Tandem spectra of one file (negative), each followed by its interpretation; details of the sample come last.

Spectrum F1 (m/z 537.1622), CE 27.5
1) 55.019 9% <C3H3O->
2) 71.014 3%
3) 85.029 2%
4) 121.029 9% <C7H5O2->
5) 129.019 3% <C5H5O4->
6) 134.037 43% <C8H6O2-•>
7) 135.046 2%
8) 147.030 10% <C5H7O5->
9) 149.024 9% <C8H5O3->
10) 149.061 23% <C9H9O2->
11) 150.032 35% <C8H6O3-•>
12) 164.048 4%
13) 165.056 83% <C9H9O3->
14) 176.886 2%
15) 178.027 35% <C9H6O4-•>
16) 180.043 6%
17) 193.051 75% <C10H9O4->
18) 195.066 16% <C10H11O4->
19) 239.071 3%
20) 250.063 6%
21) 267.067 4% <C16H11O4->
22) 282.090 21% <C17H14O4-•>
23) 304.096 2%
24) 341.103 22% <C19H17O6- (C6H12O7 lost)>
25) 389.124 26% <C20H21O8- (C5H8O5 lost)>
26) 465.829 2%
27) 489.551 2%
28) 537.161 100% <precursor>
Result: C25H29O13-; most likely C25H30O13 as [M-H]-. No structure assigned. Class: Lignan glycosides.

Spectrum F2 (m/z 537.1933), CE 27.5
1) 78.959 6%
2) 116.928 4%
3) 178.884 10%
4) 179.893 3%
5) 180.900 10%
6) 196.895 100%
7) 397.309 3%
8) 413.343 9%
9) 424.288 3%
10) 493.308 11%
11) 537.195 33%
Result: No annotation.

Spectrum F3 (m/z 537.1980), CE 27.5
1) 59.014 100% <C2H3O2->
2) 222.054 8%
3) 237.076 8% <C12H13O5->
Result: Ion formula probably C26H33O12-.

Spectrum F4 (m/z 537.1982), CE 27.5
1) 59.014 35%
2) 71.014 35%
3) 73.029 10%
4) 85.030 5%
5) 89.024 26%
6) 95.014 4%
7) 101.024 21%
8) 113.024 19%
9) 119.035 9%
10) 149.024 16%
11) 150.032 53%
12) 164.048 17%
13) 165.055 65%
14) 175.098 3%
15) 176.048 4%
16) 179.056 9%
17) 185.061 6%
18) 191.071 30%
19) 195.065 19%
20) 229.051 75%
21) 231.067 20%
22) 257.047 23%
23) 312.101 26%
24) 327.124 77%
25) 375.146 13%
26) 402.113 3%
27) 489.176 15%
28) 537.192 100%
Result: Unassigned.

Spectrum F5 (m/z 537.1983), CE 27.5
1) 117.034 8% <C8H5O->
2) 134.037 100% <C8H6O2-•>
3) 148.016 7%
4) 149.061 14% <C9H9O2->
5) 160.016 7%
6) 173.025 9%
7) 175.040 14% <C10H7O3->
8) 178.027 3%
9) 193.051 90% <C10H9O4->
10) 205.050 3%
11) 216.079 2%
12) 217.087 98% <C13H13O3->
13) 477.177 27% <C24H29O10- (C2H4O2 lost)>
14) 537.197 75% <precursor>
Result: Composition C26H33O12-; not identified further. Class: Cinnamic acids and derivatives.

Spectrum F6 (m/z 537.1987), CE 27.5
1) 59.014 9% <C2H3O2->
2) 71.014 7% <C3H3O2->
3) 89.024 9%
4) 113.024 6% <C5H5O3->
5) 119.035 4%
6) 122.037 38% <C7H6O2-•>
7) 133.014 9%
8) 133.029 3%
9) 135.045 16%
10) 137.024 4% <C7H5O3->
11) 146.038 27% <C9H6O2-•>
12) 151.040 11%
13) 161.060 17% <C10H9O2->
14) 164.048 21% <C9H8O3-•>
15) 176.049 11% <C10H8O3-•>
16) 179.035 36%
17) 179.071 81% <C10H11O3->
18) 180.043 10% <C9H8O4-•>
19) 191.071 46% <C11H11O3->
20) 195.067 30% <C10H11O4->
21) 207.066 10% <C11H11O4->
22) 312.100 3%
23) 327.122 11%
24) 339.123 7%
25) 345.137 13%
26) 360.122 9%
27) 375.146 100% <C20H23O7- (C6H10O5 lost)>
28) 537.192 19% <precursor>
Result: Formula C26H34O12, ion [M-H]-. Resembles Olivil 4'-O-glucoside (COc1cc(C2OCC(O)(Cc3ccc(OC4OC(CO)C(O)C(O)C4O)c(OC)c3)C2CO)ccc1O) but not peak for peak; possibly an isomer. The isomer olivil 4-O-glucopyranoside (COc1cc(CC2(O)COC(c3ccc(OC4OC(CO)C(O)C(O)C4O)c(OC)c3)C2CO)ccc1O) fits about as well.

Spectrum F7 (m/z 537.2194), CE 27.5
1) 59.014 37% <C2H3O2->
2) 71.014 27% <C3H3O2->
3) 73.029 5% <C3H5O2->
4) 85.029 11% <C4H5O2->
5) 89.024 29% <C3H5O3->
6) 97.029 9% <C5H5O2->
7) 101.024 26% <C4H5O3->
8) 113.025 17% <C5H5O3->
9) 115.040 29% <C5H7O3->
10) 119.035 14% <C4H7O4->
11) 119.071 4% <C5H11O3->
12) 161.046 10% <C6H9O5->
13) 179.035 4%
14) 179.056 2%
15) 281.124 100% <C11H21O8->
16) 537.223 2% <precursor>
Result: C23H37O14-; most likely C22H36O12 as [M+HCOO]-. No structure assigned.

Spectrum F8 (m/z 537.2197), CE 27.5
1) 60.993 11% <CHO3->
2) 87.009 3%
3) 88.988 100% <C2HO4->
4) 89.024 15% <C3H5O3->
5) 161.045 3%
6) 205.050 3%
7) 315.182 3%
8) 447.224 17% <C21H35O10- (C2H2O4 lost)>
Result: Formula only (level 4): ion C23H37O14-; adduct uncertain.

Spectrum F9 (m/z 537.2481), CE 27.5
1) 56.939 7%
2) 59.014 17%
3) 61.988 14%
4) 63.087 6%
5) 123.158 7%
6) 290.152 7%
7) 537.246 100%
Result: No annotation.

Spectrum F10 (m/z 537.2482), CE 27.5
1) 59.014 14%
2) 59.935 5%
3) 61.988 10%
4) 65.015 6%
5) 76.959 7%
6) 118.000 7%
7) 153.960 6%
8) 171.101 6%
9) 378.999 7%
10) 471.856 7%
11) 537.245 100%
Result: Not annotated.

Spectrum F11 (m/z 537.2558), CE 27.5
1) 59.014 15% <C2H3O2->
2) 71.014 23% <C3H3O2->
3) 73.029 13% <C3H5O2->
4) 83.014 6% <C4H3O2->
5) 85.029 11% <C4H5O2->
6) 89.024 5% <C3H5O3->
7) 99.009 4%
8) 101.024 29% <C4H5O3->
9) 113.024 15% <C5H5O3->
10) 143.035 3%
11) 159.030 5% <C6H7O5->
12) 161.046 22% <C6H9O5->
13) 331.176 14% <C16H27O7->
14) 477.234 100% <C22H37O11- (C2H4O2 lost)>
15) 537.258 7% <precursor>
Result: Composition C24H41O13-; not identified further.

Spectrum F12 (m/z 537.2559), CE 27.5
1) 59.014 11% <C2H3O2->
2) 71.014 27% <C3H3O2->
3) 73.029 10% <C3H5O2->
4) 83.014 2%
5) 85.029 12% <C4H5O2->
6) 89.024 6% <C3H5O3->
7) 99.009 4% <C4H3O3->
8) 101.024 32% <C4H5O3->
9) 113.024 15% <C5H5O3->
10) 159.030 4% <C6H7O5->
11) 161.046 16% <C6H9O5->
12) 315.182 10% <C16H27O6->
13) 477.235 100% <C22H37O11- (C2H4O2 lost)>
Result: Composition C24H41O13-; not identified further.

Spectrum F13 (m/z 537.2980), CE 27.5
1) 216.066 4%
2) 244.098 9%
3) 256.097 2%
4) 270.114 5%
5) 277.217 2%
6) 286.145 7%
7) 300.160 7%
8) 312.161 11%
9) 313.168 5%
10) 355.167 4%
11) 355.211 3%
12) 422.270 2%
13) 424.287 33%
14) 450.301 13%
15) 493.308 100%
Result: Not annotated.

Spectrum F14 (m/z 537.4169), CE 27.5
1) 153.128 5% <C10H17O->
2) 199.134 2%
3) 267.197 27% <C16H27O3->
4) 269.212 100% <C16H29O3->
5) 285.207 60% <C16H29O4->
6) 519.409 2%
7) 537.417 58% <precursor>
Result: Composition C32H57O6-; not identified further. Class: Fatty Acyls.

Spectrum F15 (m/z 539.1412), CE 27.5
1) 85.029 60% <C4H5O2->
2) 109.029 3%
3) 111.009 63% <C5H3O3->
4) 123.045 3%
5) 129.019 100% <C5H5O4->
6) 153.056 16% <C8H9O3->
7) 197.044 2%
8) 265.072 13% <C13H13O6->
9) 315.110 5% <C14H19O8->
10) 427.125 85% <C19H23O11- (C5H4O3 lost)>
11) 539.144 6% <precursor>
Result: Ion formula probably C24H27O14-.

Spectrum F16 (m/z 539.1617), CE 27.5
1) 72.993 43% <C2HO3->
2) 89.024 3%
3) 96.969 8%
4) 123.045 16% <C7H7O2->
5) 135.045 25% <C8H7O2->
6) 179.035 44% <C9H7O4->
7) 197.046 100% <C9H9O5->
8) 539.161 9% <precursor>
Result: Ion formula probably C21H31O16-.

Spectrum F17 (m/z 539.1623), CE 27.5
1) 72.993 45% <C2HO3->
2) 123.045 18% <C7H7O2->
3) 135.045 23% <C8H7O2->
4) 179.035 46% <C9H7O4->
5) 197.046 100% <C9H9O5->
6) 539.161 8% <precursor>
Result: Ion formula probably C21H31O16-.

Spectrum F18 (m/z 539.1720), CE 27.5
1) 139.040 7% <C7H7O3->
2) 151.040 7% <C8H7O3->
3) 163.004 5%
4) 173.060 4%
5) 227.108 22% <C15H15O2->
6) 253.087 3%
7) 255.066 57% <C15H11O4->
8) 267.066 10% <C16H11O4->
9) 271.098 100% <C16H15O4->
10) 283.098 58% <C17H15O4->
11) 539.172 69% <precursor>
Result: Composition C32H27O8-; not identified further.

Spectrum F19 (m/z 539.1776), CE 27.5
1) 71.014 3%
2) 96.960 5%
3) 101.024 5% <C4H5O3->
4) 133.029 3%
5) 134.037 7%
6) 135.045 53% <C8H7O2->
7) 161.024 69% <C9H5O3->
8) 161.061 3%
9) 178.027 5%
10) 179.035 55% <C9H7O4->
11) 205.051 14% <C11H9O4->
12) 441.141 100% <C20H25O11- (C5H6O2 lost)>
13) 539.177 25% <precursor>
Result: C25H31O13-; most likely C25H32O13 as [M-H]-. No structure assigned. Class: Fatty Acyls.

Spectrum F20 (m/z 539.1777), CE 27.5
1) 59.014 2%
2) 71.014 4% <C3H3O2->
3) 115.040 4% <C5H7O3->
4) 121.030 3% <C7H5O2->
5) 133.029 4% <C8H5O2->
6) 134.037 2%
7) 135.045 65% <C8H7O2->
8) 161.024 73% <C9H5O3->
9) 179.035 61% <C9H7O4->
10) 441.139 5% <C20H25O11- (C5H6O2 lost)>
11) 539.177 100% <precursor>
Result: C25H31O13-; most likely C25H32O13 as [M-H]-. No structure assigned.

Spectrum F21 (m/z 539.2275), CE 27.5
1) 59.014 13% <C2H3O2->
2) 71.014 16% <C3H3O2->
3) 73.029 11% <C3H5O2->
4) 85.029 8% <C4H5O2->
5) 89.024 10% <C3H5O3->
6) 99.009 5% <C4H3O3->
7) 101.024 26% <C4H5O3->
8) 113.025 14% <C5H5O3->
9) 159.030 3%
10) 161.046 11% <C6H9O5->
11) 353.198 8% <C19H29O6- (C5H11ClO5 lost)>
12) 503.251 100% <C24H39O11- (HCl lost)>
13) 539.228 75% <precursor>
Result: C24H40ClO11-; most likely C24H40O11 as [M+Cl]-. No structure assigned.

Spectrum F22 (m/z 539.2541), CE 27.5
1) 59.014 2% <C2H3O2->
2) 61.988 5%
3) 71.014 3% <C3H3O2->
4) 73.029 1%
5) 78.986 3% <CH3O2S->
6) 79.957 2%
7) 80.965 43% <HO3S->
8) 85.030 1%
9) 94.981 11% <CH3O3S->
10) 97.029 1%
11) 101.024 3% <C4H5O3->
12) 106.981 2% <C2H3O3S->
13) 122.976 2% <C2H3O4S->
14) 125.025 1%
15) 134.975 2% <C3H3O4S->
16) 136.991 1%
17) 148.992 7% <C4H5O4S->
18) 152.987 10% <C3H5O5S->
19) 164.986 18% <C4H5O5S->
20) 167.001 1%
21) 206.997 5% <C6H7O6S->
22) 225.007 24% <C6H9O7S->
23) 239.202 2% <C15H27O2->
24) 293.211 1%
25) 299.045 6% <C9H15O9S->
26) 487.432 1%
27) 539.254 100% <precursor>
Result: Composition C24H43O11S-; not identified further.

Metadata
Study organism: Coptis chinensis
Instrument: Q Exactive
Project: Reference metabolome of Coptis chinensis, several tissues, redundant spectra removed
